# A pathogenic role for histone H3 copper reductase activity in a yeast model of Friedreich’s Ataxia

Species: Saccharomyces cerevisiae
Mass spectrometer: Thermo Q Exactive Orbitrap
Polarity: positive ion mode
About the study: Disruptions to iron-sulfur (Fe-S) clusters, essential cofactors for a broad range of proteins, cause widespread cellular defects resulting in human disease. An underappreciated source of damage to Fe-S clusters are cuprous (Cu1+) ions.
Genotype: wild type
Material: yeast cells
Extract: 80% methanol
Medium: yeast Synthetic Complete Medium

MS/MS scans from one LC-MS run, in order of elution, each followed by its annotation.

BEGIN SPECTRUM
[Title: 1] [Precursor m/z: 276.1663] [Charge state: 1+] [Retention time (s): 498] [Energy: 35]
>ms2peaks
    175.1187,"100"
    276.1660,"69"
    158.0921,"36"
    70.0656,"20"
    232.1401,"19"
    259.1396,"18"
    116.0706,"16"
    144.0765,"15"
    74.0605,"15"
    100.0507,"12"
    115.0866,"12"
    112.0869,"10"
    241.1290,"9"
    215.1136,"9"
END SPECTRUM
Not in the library, but it fragments like Valylarginine (CC(C)C(N)C(=O)NC(CCCN=C(N)N)C(=O)O) offset by +1.9793 = +O -CH2. Likely C10H21N5O4, observed as [M+H]+. The link is tentative.
Fragment ions: 70.0656 C4H8N+; 74.0605 C3H8NO+; 112.0869 C5H10N3+; 115.0866 C5H11N2O+; 116.0706 C5H10NO2+; 144.0765 C5H10N3O2+; 158.0921 C6H12N3O2+; 175.1187 C6H15N4O2+; 241.1290 C10H17N4O3+ (H2O + NH3 lost); 259.1396 C10H19N4O4+ (NH3 lost); 276.1660 C10H22N5O4+ precursor

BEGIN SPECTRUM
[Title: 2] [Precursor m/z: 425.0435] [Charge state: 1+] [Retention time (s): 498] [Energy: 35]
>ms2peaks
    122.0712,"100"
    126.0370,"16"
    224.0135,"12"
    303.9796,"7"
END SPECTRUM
Ion formula C12H19N4O7P2S+; adduct and structure open. Likely class: Diazines.
Fragment ions: 122.0712 C6H8N3+; 126.0370 C6H8NS+
Chance of each structure for C12H18N4O7P2S [M+H]+: Thiamine pyrophosphate, Cc1ncc(C[n+]2csc(CCOP(=O)([O-])OP(=O)(O)O)c2C)c(N)n1 (0.30); not listed (0.70)

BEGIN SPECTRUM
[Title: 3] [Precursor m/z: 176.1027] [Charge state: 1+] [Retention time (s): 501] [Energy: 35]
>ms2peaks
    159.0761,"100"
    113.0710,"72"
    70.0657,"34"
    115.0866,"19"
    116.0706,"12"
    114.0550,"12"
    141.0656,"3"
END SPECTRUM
Citrulline, C6H13N3O3, [M+H]+, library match (level 2). SMILES NC(=O)NCCCC(N)C(=O)O. (Organic acids and derivatives > Carboxylic acids and derivatives).
Fragment ions: 70.0657 C4H8N+; 113.0710 C5H9N2O+ (CH5NO2 lost); 114.0550 C5H8NO2+ (CH6N2O lost); 115.0866 C5H11N2O+ (CH3NO2 lost); 116.0706 C5H10NO2+ from *CCCC(N)C(=O)O; 141.0656 C6H9N2O2+ (H2O + NH3 lost); 159.0761 C6H11N2O3+ (NH3 lost)

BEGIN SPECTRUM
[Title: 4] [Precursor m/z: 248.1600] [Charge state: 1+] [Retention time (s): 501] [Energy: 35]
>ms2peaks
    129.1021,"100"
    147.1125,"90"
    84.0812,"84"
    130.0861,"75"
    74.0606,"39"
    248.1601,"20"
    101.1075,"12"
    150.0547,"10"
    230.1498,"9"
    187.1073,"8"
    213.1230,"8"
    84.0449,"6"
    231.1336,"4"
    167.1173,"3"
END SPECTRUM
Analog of Alpha-Aspartyl-lysine (NCCCCC(NC(=O)C(N)CC(=O)O)C(=O)O); mass difference -13.9793, +H2 -O. Formula C10H21N3O4, [M+H]+. Likely change: a carbonyl reduced to CH2. The formula is firmer than the structure.
Fragment ions: 74.0606 C3H8NO+; 84.0812 C5H10N+; 101.1075 C5H13N2+; 129.1021 C6H13N2O+; 130.0861 C6H12NO2+; 147.1125 C6H15N2O2+; 230.1498 C10H20N3O3+ (H2O lost); 248.1601 C10H22N3O4+ precursor

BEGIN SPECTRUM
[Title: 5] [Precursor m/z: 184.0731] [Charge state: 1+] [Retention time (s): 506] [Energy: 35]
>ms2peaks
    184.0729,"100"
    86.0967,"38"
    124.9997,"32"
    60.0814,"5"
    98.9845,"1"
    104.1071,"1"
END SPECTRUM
Ion formula C5H15NO4P+; adduct and structure open.
Fragment ions: 60.0814 C3H10N+; 86.0967 C5H12N+ (H3PO4 lost); 124.9997 C2H6O4P+ (C3H9N lost); 184.0729 C5H15NO4P+ precursor

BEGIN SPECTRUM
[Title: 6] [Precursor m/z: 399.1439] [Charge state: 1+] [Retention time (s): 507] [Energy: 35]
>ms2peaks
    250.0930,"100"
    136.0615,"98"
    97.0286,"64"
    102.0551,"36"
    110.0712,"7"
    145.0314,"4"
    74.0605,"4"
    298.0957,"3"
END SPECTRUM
Level 2: S-adenosyl-L-methionine | C15H22N6O5S | [M+H]+ | C[S+](CCC(N)C(=O)[O-])CC1OC(n2cnc3c(N)ncnc32)C(O)C1O. Class: Nucleosides, nucleotides, and analogues > 5-deoxyribonucleosides.
Fragment ions: 74.0605 C3H8NO+; 97.0286 C5H5O2+; 102.0551 C4H8NO2+; 145.0314 C6H9O2S+; 250.0930 C10H12N5O3+ from *CC1OC(n2cnc3c(N)ncnc32)C(O)C1O; 298.0957 C11H16N5O3S+

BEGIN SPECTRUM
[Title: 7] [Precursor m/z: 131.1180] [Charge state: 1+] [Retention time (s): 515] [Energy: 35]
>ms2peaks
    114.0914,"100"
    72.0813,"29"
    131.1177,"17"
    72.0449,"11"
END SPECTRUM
C6H14N2O, seen as [M+H]+; assigned to N-acetylputrescine, CC(=O)NCCCCN. Likely class: Carboximidic acids and derivatives.
Fragment ions: 72.0449 C3H6NO+ (C3H9N lost); 72.0813 C4H10N+ from *CCCCN; 114.0914 C6H12NO+ (NH3 lost); 131.1177 C6H15N2O+ precursor
Chance of each structure for C6H14N2O [M+H]+: N-acetylputrescine, CC(=O)NCCCCN (0.99); not listed (0.01)

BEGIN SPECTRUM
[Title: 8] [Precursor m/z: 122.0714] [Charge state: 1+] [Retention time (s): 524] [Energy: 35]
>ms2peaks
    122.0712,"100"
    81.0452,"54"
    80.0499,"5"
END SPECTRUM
Ion formula C6H8N3+; adduct and structure open.
Fragment ions: 80.0499 C5H6N+ (CH2N2 lost); 81.0452 C4H5N2+ (C2H3N lost); 122.0712 C6H8N3+ precursor

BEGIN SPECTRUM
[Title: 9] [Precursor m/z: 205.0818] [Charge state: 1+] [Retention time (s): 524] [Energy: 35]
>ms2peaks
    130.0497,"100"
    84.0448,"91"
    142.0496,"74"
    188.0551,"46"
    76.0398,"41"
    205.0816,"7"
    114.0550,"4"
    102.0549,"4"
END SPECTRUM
Glutamylglycine, C7H12N2O5, [M+H]+, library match (level 2). SMILES NC(CCC(=O)NCC(=O)O)C(=O)O. (Organic acids and derivatives > Carboxylic acids and derivatives).
Fragment ions: 76.0398 C2H6NO2+; 84.0448 C4H6NO+; 102.0549 C4H8NO2+ from *CCC(N)C(=O)O; 114.0550 C5H8NO2+ (C2H5NO3 lost); 130.0497 C5H8NO3+ (C2H5NO2 lost); 142.0496 C6H8NO3+ (CH5NO2 lost); 188.0551 C7H10NO5+ (NH3 lost); 205.0816 C7H13N2O5+ precursor

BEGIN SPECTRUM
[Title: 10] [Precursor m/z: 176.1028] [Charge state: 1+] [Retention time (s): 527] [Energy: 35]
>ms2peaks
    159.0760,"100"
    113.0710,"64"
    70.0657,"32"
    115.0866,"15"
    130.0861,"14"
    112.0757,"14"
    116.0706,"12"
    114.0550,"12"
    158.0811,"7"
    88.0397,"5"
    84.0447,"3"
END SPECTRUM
[M+H]+ of Citrulline (C6H13N3O3); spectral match. NC(=O)NCCCC(N)C(=O)O. Belongs to Organic acids and derivatives > Carboxylic acids and derivatives.
Fragment ions: 70.0657 C4H8N+; 113.0710 C5H9N2O+ (CH5NO2 lost); 114.0550 C5H8NO2+ (CH6N2O lost); 115.0866 C5H11N2O+ (CH3NO2 lost); 116.0706 C5H10NO2+ from *CCCC(N)C(=O)O; 159.0760 C6H11N2O3+ (NH3 lost)

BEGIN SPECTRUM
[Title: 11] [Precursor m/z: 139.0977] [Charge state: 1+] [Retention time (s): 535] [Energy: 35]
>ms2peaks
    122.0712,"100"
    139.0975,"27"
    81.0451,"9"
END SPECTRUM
Ion C6H11N4+, likely [M+H]+ of C6H10N4; structure open.
Fragment ions: 81.0451 C4H5N2+ (C2H6N2 lost); 122.0712 C6H8N3+ (NH3 lost); 139.0975 C6H11N4+ precursor
Chance of each structure for C6H10N4 [M+H]+: Cc1ncc(CN)c(N)n1 (0.47); not listed (0.53)

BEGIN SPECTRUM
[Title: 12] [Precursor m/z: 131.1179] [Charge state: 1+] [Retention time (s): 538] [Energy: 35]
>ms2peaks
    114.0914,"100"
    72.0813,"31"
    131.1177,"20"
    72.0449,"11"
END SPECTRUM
C6H14N2O, seen as [M+H]+; assigned to N-acetylputrescine, CC(=O)NCCCCN. Likely class: Carboximidic acids and derivatives.
Fragment ions: 72.0449 C3H6NO+ (C3H9N lost); 72.0813 C4H10N+ from *CCCCN; 114.0914 C6H12NO+ (NH3 lost); 131.1177 C6H15N2O+ precursor
Chance of each structure for C6H14N2O [M+H]+: N-acetylputrescine, CC(=O)NCCCCN (0.99); not listed (0.01)

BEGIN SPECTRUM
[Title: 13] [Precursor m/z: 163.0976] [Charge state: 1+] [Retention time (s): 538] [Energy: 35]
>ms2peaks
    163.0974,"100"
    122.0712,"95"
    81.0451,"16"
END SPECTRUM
Ion formula C8H11N4+; adduct and structure open.
Fragment ions: 81.0451 C4H5N2+ (C4H6N2 lost); 122.0712 C6H8N3+ (C2H3N lost); 163.0974 C8H11N4+ precursor

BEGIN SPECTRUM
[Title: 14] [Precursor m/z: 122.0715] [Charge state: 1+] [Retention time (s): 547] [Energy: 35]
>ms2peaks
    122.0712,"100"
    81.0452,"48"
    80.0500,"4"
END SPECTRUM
Ion formula C6H8N3+; adduct and structure open.
Fragment ions: 80.0500 C5H6N+ (CH2N2 lost); 81.0452 C4H5N2+ (C2H3N lost); 122.0712 C6H8N3+ precursor

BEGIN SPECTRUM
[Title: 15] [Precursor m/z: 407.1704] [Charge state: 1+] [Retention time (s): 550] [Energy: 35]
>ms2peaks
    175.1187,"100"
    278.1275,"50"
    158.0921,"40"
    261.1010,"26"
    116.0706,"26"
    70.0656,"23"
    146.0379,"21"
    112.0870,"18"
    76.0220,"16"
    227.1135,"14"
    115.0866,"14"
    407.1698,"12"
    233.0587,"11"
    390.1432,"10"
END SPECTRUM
Ion C14H27N6O6S+, likely [M+H]+ of C14H26N6O6S; structure open.
Fragment ions: 70.0656 C4H8N+; 76.0220 C2H6NS+; 112.0870 C5H10N3+; 115.0866 C5H11N2O+; 116.0706 C5H10NO2+; 146.0379 C4H8N3OS+; 158.0921 C6H12N3O2+; 175.1187 C6H15N4O2+; 227.1135 C9H15N4O3+; 233.0587 C8H13N2O4S+; 261.1010 C9H17N4O3S+; 278.1275 C9H20N5O3S+; 390.1432 C14H24N5O6S+ (NH3 lost); 407.1698 C14H27N6O6S+ precursor

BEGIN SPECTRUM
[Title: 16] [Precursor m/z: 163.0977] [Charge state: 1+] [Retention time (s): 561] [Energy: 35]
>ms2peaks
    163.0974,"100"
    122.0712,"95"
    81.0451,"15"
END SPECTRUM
Ion formula C8H11N4+; adduct and structure open.
Fragment ions: 81.0451 C4H5N2+ (C4H6N2 lost); 122.0712 C6H8N3+ (C2H3N lost); 163.0974 C8H11N4+ precursor

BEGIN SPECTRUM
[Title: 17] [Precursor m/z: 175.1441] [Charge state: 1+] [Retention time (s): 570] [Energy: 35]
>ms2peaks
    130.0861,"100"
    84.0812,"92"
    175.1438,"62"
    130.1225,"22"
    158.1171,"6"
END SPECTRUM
Ion C8H19N2O2+, likely [M+H]+ of C8H18N2O2; structure open. Likely class: Carboxylic acids and derivatives.
Fragment ions: 84.0812 C5H10N+ (C3H9NO2 lost); 130.0861 C6H12NO2+ (C2H7N lost); 130.1225 C7H16NO+ (CH3NO lost); 158.1171 C8H16NO2+ (NH3 lost); 175.1438 C8H19N2O2+ precursor
Chance of each structure for C8H18N2O2 [M+H]+: N6,N6-Dimethyllysine, CN(C)CCCCC(N)C(=O)O (0.38); 2-amino-6-(ethylamino)hexanoic acid, CCNCCCCC(N)C(=O)O (0.05); not listed (0.57)

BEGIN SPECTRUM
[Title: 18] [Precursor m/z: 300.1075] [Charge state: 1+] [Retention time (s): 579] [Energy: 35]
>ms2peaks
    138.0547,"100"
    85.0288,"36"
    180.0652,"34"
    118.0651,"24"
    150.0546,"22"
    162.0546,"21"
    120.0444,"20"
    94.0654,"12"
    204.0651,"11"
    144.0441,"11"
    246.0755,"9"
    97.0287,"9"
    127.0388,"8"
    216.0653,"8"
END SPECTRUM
C13H17NO7, [M+H]+: N-(4-carboxyphenyl)hexopyranosylamine or an isomer (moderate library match). O=C(O)c1ccc(NC2OC(CO)C(O)C(O)C2O)cc1. Compound class: Benzene and substituted derivatives.
Fragment ions: 85.0288 C4H5O2+; 118.0651 C8H8N+; 120.0444 C7H6NO+; 138.0547 C7H8NO2+; 144.0441 C9H6NO+; 150.0546 C8H8NO2+; 162.0546 C9H8NO2+; 180.0652 C9H10NO3+; 204.0651 C11H10NO3+ (C2H8O4 lost); 246.0755 C13H12NO4+ (3 H2O lost)

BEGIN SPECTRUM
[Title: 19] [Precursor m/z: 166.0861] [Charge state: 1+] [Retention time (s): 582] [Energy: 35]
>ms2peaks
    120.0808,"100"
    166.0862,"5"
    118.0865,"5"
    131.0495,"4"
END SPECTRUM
Ion C9H12NO2+, likely [M+H]+ of C9H11NO2; structure open.
Fragment ions: 120.0808 C8H10N+ (CH2O2 lost); 166.0862 C9H12NO2+ precursor
Chance of each structure for C9H11NO2 [M+H]+: Phenylalanine, NC(Cc1ccccc1)C(=O)O (0.37); not listed (0.63)

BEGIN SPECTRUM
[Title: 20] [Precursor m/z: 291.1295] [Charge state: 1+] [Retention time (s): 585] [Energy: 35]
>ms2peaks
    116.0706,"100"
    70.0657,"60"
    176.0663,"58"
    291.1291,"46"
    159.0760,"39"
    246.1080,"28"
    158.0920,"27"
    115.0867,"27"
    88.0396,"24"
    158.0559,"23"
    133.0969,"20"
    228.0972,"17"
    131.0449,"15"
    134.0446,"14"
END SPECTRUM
Level 2: Argininosuccinic acid | C10H18N4O6 | [M+H]+ | C(C(=O)O)C(NC(=N)NCCCC(N)C(=O)O)C(=O)O. Class: Carboxylic acids and derivatives.
Fragment ions: 70.0657 C4H8N+; 88.0396 C3H6NO2+; 115.0867 C5H11N2O+; 116.0706 C5H10NO2+ from *CCCC(N)C(=O)O; 131.0449 C4H7N2O3+; 133.0969 C5H13N2O2+ from *NCCCC(N)C(=O)O; 134.0446 C4H8NO4+ from *NC(CC(=O)O)C(=O)O; 158.0559 C5H8N3O3+; 159.0760 C6H11N2O3+; 176.0663 C5H10N3O4+ from *NC(=N)NC(CC(=O)O)C(=O)O; 228.0972 C9H14N3O4+ (CH5NO2 lost); 246.1080 C9H16N3O5+ (CH3NO lost); 291.1291 C10H19N4O6+ precursor

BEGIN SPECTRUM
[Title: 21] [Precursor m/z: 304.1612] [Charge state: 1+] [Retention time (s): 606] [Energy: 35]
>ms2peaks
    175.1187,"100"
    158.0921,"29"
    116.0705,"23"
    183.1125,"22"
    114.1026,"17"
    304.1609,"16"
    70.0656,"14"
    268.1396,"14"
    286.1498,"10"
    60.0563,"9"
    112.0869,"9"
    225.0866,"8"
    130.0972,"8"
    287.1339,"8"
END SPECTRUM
Ion C11H22N5O5+, likely [M+H]+ of C11H21N5O5; structure open. Likely class: Carboxylic acids and derivatives.
Fragment ions: 70.0656 C4H8N+; 112.0869 C5H10N3+; 114.1026 C5H12N3+; 116.0705 C5H10NO2+; 130.0972 C5H12N3O+; 158.0921 C6H12N3O2+; 175.1187 C6H15N4O2+; 183.1125 C9H15N2O2+; 225.0866 C10H13N2O4+ (CH9N3O lost); 268.1396 C11H18N5O3+ (2 H2O lost); 286.1498 C11H20N5O4+ (H2O lost); 287.1339 C11H19N4O5+ (NH3 lost); 304.1609 C11H22N5O5+ precursor
Chance of each structure for C11H21N5O5 [M+H]+: gamma-Glutamylarginine, N=C(N)NCCCC(NC(=O)CCC(N)C(=O)O)C(=O)O (0.45); not listed (0.55)

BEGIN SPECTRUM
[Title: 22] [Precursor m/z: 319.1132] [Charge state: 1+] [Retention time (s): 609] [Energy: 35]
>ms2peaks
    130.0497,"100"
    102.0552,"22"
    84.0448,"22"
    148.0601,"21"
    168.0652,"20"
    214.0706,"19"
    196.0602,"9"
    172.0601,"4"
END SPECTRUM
Ion C12H19N2O8+, likely [M+H]+ of C12H18N2O8; structure open. Likely class: Carboxylic acids and derivatives.
Fragment ions: 84.0448 C4H6NO+; 102.0552 C4H8NO2+; 130.0497 C5H8NO3+; 148.0601 C5H10NO4+; 168.0652 C8H10NO3+; 196.0602 C9H10NO4+; 214.0706 C9H12NO5+
Chance of each structure for C12H18N2O8 [M+H]+: CC(=O)NC(CCC(=O)NC(CCC(=O)O)C(=O)O)C(=O)O (in silico) (0.19); CC(=O)NC(CCC(=O)O)C(=O)NC(CCC(=O)O)C(=O)O (0.04); not listed (0.77)

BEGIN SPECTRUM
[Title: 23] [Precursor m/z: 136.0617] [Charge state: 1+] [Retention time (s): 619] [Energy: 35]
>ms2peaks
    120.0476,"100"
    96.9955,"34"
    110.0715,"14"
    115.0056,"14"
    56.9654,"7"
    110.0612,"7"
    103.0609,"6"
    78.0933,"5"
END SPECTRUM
No annotation.

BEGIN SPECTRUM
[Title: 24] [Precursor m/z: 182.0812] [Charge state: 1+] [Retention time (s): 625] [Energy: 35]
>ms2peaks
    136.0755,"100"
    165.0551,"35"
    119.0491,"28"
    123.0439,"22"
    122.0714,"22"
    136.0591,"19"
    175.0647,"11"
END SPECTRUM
Ion C9H12NO3+, likely [M+H]+ of C9H11NO3; structure open. Likely class: Carboxylic acids and derivatives.
Fragment ions: 119.0491 C8H7O+ (CH5NO2 lost); 122.0714 C8H10O+•; 123.0439 C7H7O2+ (C2H5NO lost); 136.0755 C8H10NO+ (CH2O2 lost); 165.0551 C9H9O3+ (NH3 lost)
Chance of each structure for C9H11NO3 [M+H]+: Tyrosine, NC(Cc1ccc(O)cc1)C(=O)O (0.13); o-Tyrosine, NC(Cc1ccccc1O)C(=O)O (0.13); not listed (0.74)

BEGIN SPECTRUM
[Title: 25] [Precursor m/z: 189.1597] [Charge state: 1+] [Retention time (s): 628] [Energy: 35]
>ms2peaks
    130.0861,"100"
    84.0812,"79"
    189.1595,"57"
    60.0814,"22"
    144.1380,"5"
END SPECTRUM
Ion formula C9H21N2O2+; adduct and structure open. Likely class: Carboxylic acids and derivatives.
Fragment ions: 60.0814 C3H10N+; 84.0812 C5H10N+; 130.0861 C6H12NO2+ (C3H9N lost); 144.1380 C8H18NO+ (CH3NO lost); 189.1595 C9H21N2O2+ precursor

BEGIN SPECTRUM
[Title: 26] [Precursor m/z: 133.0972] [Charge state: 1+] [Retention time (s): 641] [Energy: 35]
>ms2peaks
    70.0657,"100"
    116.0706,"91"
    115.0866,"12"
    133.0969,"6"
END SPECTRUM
Ion C5H13N2O2+, likely [M+H]+ of C5H12N2O2; structure open. Likely class: Carboxylic acids and derivatives.
Fragment ions: 70.0657 C4H8N+ (CH5NO2 lost); 115.0866 C5H11N2O+ (H2O lost); 116.0706 C5H10NO2+ (NH3 lost); 133.0969 C5H13N2O2+ precursor
Chance of each structure for C5H12N2O2 [M+H]+: Ornithine, NCCCC(N)C(=O)O (0.45); not listed (0.55)

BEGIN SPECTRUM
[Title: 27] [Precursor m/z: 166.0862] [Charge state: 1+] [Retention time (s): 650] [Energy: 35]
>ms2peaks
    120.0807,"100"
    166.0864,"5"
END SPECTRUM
Ion C9H12NO2+, likely [M+H]+ of C9H11NO2; structure open.
Fragment ions: 120.0807 C8H10N+ (CH2O2 lost); 166.0864 C9H12NO2+ precursor
Chance of each structure for C9H11NO2 [M+H]+: Phenylalanine, NC(Cc1ccccc1)C(=O)O (0.37); not listed (0.63)

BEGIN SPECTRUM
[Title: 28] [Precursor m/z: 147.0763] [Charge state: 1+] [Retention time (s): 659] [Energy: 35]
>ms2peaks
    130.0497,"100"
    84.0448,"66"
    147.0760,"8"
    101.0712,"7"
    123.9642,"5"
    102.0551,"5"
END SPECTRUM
[M+H]+ of Glutamine (C5H10N2O3); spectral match. N=C(O)CCC(N)C(=O)O No standard was run, so an isomer is possible. Compound class: Organic acids and derivatives / Carboxylic acids and derivatives.
Fragment ions: 84.0448 C4H6NO+ (CH5NO2 lost); 101.0712 C4H9N2O+ (CH2O2 lost); 102.0551 C4H8NO2+ (CH3NO lost); 130.0497 C5H8NO3+ (NH3 lost); 147.0760 C5H11N2O3+ precursor

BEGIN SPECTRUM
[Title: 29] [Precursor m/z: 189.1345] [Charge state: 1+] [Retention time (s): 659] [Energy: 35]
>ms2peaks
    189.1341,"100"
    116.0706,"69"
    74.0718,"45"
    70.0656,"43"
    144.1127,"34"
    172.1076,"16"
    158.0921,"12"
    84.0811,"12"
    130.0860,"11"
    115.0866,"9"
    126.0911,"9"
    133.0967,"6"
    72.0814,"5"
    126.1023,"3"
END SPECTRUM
Neutral formula C7H16N4O2 ([M+H]+); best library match Targinine, SMILES CNC(=N)NCCCC(N)C(=O)O. Class: Carboxylic acids and derivatives.
Fragment ions: 70.0656 C4H8N+; 72.0814 C4H10N+; 115.0866 C5H11N2O+ (C2H6N2O lost); 116.0706 C5H10NO2+ from *CCCC(N)C(=O)O; 126.1023 C6H12N3+ (CH5NO2 lost); 133.0967 C5H13N2O2+ from *NCCCC(N)C(=O)O; 144.1127 C6H14N3O+ (CH3NO lost); 158.0921 C6H12N3O2+ (CH5N lost); 172.1076 C7H14N3O2+ (NH3 lost); 189.1341 C7H17N4O2+ precursor

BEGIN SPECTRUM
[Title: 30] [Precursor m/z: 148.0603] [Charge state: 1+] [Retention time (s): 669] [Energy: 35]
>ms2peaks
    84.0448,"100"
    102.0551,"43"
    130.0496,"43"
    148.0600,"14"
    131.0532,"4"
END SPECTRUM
[M+H]+, C5H9NO4, NC(CCC(=O)O)C(=O)O, glutamic acid [level 2]. (Organic acids and derivatives / Carboxylic acids and derivatives).
Fragment ions: 84.0448 C4H6NO+ (CH2O2 + H2O lost); 102.0551 C4H8NO2+ (CH2O2 lost); 130.0496 C5H8NO3+ (H2O lost); 148.0600 C5H10NO4+ precursor

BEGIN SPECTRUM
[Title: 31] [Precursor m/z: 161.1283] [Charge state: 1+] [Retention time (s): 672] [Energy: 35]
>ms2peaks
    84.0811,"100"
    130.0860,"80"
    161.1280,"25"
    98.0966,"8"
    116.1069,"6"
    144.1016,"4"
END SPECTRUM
Level 2: N-Methyllysine | C7H16N2O2 | [M+H]+ | CNCCCCC(N)C(=O)O. (Organic acids and derivatives / Carboxylic acids and derivatives).
Fragment ions: 84.0811 C5H10N+ (C2H7NO2 lost); 98.0966 C6H12N+ (CH5NO2 lost); 116.1069 C6H14NO+ (CH3NO lost); 130.0860 C6H12NO2+ (CH5N lost); 144.1016 C7H14NO2+ (NH3 lost); 161.1280 C7H17N2O2+ precursor

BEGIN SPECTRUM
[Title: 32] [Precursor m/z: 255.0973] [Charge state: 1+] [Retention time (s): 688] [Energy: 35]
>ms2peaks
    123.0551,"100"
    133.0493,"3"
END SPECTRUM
Nicotinamide riboside, C11H15N2O5, [M]+, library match (level 2). SMILES NC(=O)c1ccc[n+](C2OC(CO)C(O)C2O)c1. Belongs to Organic oxygen compounds > Organooxygen compounds.
Fragment ions: 123.0551 C6H7N2O+; 133.0493 C5H9O4+ from *C1OC(CO)C(O)C1O

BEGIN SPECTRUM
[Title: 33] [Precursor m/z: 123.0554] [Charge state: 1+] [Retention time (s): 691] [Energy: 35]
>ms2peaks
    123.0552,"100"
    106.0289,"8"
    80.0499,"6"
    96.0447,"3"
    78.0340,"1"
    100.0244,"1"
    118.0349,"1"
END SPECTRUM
Ion formula C6H7N2O+; adduct and structure open. Likely class: Pyridines and derivatives.
Fragment ions: 78.0340 C5H4N+ (CH3NO lost); 80.0499 C5H6N+ (HNCO lost); 96.0447 C5H6NO+ (HCN lost); 106.0289 C6H4NO+ (NH3 lost); 123.0552 C6H7N2O+ precursor
